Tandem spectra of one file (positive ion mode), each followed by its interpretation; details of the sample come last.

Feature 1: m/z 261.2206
(67.055, 20) C5H7+
(79.055, 28) C6H7+
(81.070, 23) C6H9+
(93.070, 36) C7H9+
(95.086, 15) C7H11+
(107.086, 24) C8H11+
(121.101, 20) C9H13+
(135.116, 18) C10H15+
(243.210, 18) C18H27+ (loss of H2O)
(261.221, 100) C18H29O+ (precursor)
Ion formula C18H29O+; adduct and structure open. Elutes at 6.3 min. CE 40.

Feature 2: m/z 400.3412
(57.034, 2)
(57.070, 3)
(60.081, 10) C3H10N+
(85.029, 100) C4H5O2+
(86.032, 3)
(88.076, 2)
(144.101, 2)
(338.340, 4)
(341.268, 6) C20H37O4+ (loss of C3H9N)
(400.341, 65) C23H46NO4+ (precursor)
Ion formula C23H46NO4+; adduct and structure open. Class: Fatty Acyls. Elutes at 6.3 min. CE 40.

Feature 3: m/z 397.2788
(57.034, 5) C3H5O+
(59.050, 30) C3H7O+
(60.045, 5)
(85.029, 34) C4H5O2+
(87.044, 8) C4H7O2+
(89.060, 100) C4H9O2+
(103.074, 5)
(119.086, 19) C9H11+
(147.101, 41) C7H15O3+
(205.143, 12) C10H21O4+
Ion C19H41O8+, likely [M+H]+ of C19H40O8; structure open. Class: Organooxygen compounds. Elutes at 6.3 min. CE 40.
Ranked candidates for C19H40O8 [M+H]+: CC(CO)OCC(C)OCC(C)OCC(C)OCC(C)OCCOCCO (in silico): 7% | COCC(O)COC(C)COC(C)COC(C)COC(C)COC(C)CO: 6% | none of these: 87%

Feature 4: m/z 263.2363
(67.055, 58) C5H7+
(69.070, 8) C5H9+
(79.054, 11) C6H7+
(81.070, 59) C6H9+
(93.070, 12) C7H9+
(95.086, 53) C7H11+
(109.101, 31) C8H13+
(123.117, 12) C9H15+
(245.227, 17) C18H29+ (loss of H2O)
(263.236, 100) C18H31O+ (precursor)
Ion formula C18H31O+; adduct and structure open. Class: Fatty Acyls. Elutes at 6.3 min. CE 40.

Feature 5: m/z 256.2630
(55.055, 1) C4H7+
(57.070, 8) C4H9+
(69.070, 2) C5H9+
(71.086, 3) C5H11+
(74.060, 3) C3H8NO+
(83.085, 1) C6H11+
(88.076, 11) C4H10NO+
(102.092, 6) C5H12NO+
(116.107, 2) C6H14NO+
(256.263, 100) C16H34NO+ (precursor)
[M+H]+, C16H33NO, O=C(N)CCCCCCCCCCCCCCC, Palmitamide [level 2] Shorthand FA 16:0 amide. Chain isomers are possible. Compound class: Lipids and lipid-like molecules / Fatty Acyls. Elutes at 6.3 min. CE 40.

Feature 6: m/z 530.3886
(57.034, 6) C3H5O+
(59.050, 41) C3H7O+
(87.044, 8) C4H7O2+
(89.060, 100) C4H9O2+
(117.091, 5) C6H13O2+
(147.101, 53) C7H15O3+
(205.143, 26) C10H21O4+
(213.188, 7)
(263.185, 7) C13H27O5+
(303.062, 10)
Ion C25H56NO10+, likely [M+NH4]+ of C25H52O10; structure open. Elutes at 6.3 min. CE 40.
Ranked candidates for C25H52O10 [M+NH4]+: CC(CO)OCC(C)OCC(C)OCC(C)OCC(C)OCC(C)OCC(C)OCCOCCO (in silico): 8% | COCC(O)COC(C)COC(C)COC(C)COC(C)COC(C)COC(C)COC(C)CO: 3% | none of these: 89%

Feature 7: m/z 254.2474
(55.055, 24) C4H7+
(57.070, 37) C4H9+
(69.070, 27) C5H9+
(81.070, 15) C6H9+
(83.086, 32) C6H11+
(97.101, 17) C7H13+
(130.159, 73) C8H20N+
(219.211, 21) C16H27+ (loss of H2O + NH3)
(237.222, 18) C16H29O+ (loss of NH3)
(254.247, 100) C16H32NO+ (precursor)
Ion formula C16H32NO+; adduct and structure open. Elutes at 6.3 min. CE 40.

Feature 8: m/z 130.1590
(84.044, 5)
(84.081, 3)
(86.097, 2)
(88.112, 90) C5H14N+ (loss of C3H6)
(89.116, 5)
(91.055, 5)
(130.159, 100) C8H20N+ (precursor)
Ion formula C8H20N+; adduct and structure open. Class: Organonitrogen compounds. Elutes at 6.3 min. CE 40.

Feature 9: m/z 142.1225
(55.055, 15) C4H7+ (loss of C4H9NO)
(56.942, 3)
(58.066, 100) C3H8N+ (loss of C5H8O)
(59.069, 3)
(60.045, 27) C2H6NO+ (loss of C6H10)
(83.086, 27) C6H11+ (loss of C2H5NO)
(100.076, 40) C5H10NO+ (loss of C3H6)
(100.112, 15) C6H14N+ (loss of C2H2O)
(113.963, 4)
(142.122, 77) C8H16NO+ (precursor)
Ion formula C8H16NO+; adduct and structure open. Elutes at 6.3 min. CE 40.

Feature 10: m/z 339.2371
(55.055, 8) C4H7+
(59.050, 28) C3H7O+
(69.071, 12) C5H9+
(87.044, 8) C4H7O2+
(89.060, 100) C4H9O2+
(96.080, 10)
(114.091, 11)
(147.101, 32) C7H15O3+
(209.163, 11)
(322.250, 16)
Ion C16H35O7+, likely [M+H]+ of C16H34O7; structure open. Class: Organooxygen compounds. Elutes at 6.3 min. CE 40.
Ranked candidates for C16H34O7 [M+H]+: CC(O)COC(C)COC(C)COC(C)COCCOCCO: 9% | CC(CO)OCC(C)OCC(C)OCC(C)OCCOCCO (in silico): 3% | none of these: 88%

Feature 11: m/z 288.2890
(55.055, 6) C4H7+
(57.070, 10) C4H9+
(58.996, 8)
(69.070, 6) C5H9+
(70.066, 9)
(88.076, 12)
(106.086, 12)
(184.206, 9) C12H26N+
(271.171, 10)
(288.290, 100) C17H38NO2+ (precursor)
Ion formula C17H38NO2+; adduct and structure open. Class: Fatty Acyls. Elutes at 6.3 min. CE 40.

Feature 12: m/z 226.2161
(55.055, 31) C4H7+
(57.070, 25) C4H9+
(69.070, 70) C5H9+
(83.086, 32) C6H11+
(95.086, 20) C7H11+
(97.101, 21) C7H13+
(114.092, 21) C6H12NO+
(191.178, 33)
(209.195, 19)
(226.216, 100) C14H28NO+ (precursor)
Ion formula C14H28NO+; adduct and structure open. Class: Fatty Acyls. Elutes at 6.3 min. CE 40.

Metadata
Sample origin: Homo sapiens
Mass spectrometer: Thermo Orbitrap Exploris 120
This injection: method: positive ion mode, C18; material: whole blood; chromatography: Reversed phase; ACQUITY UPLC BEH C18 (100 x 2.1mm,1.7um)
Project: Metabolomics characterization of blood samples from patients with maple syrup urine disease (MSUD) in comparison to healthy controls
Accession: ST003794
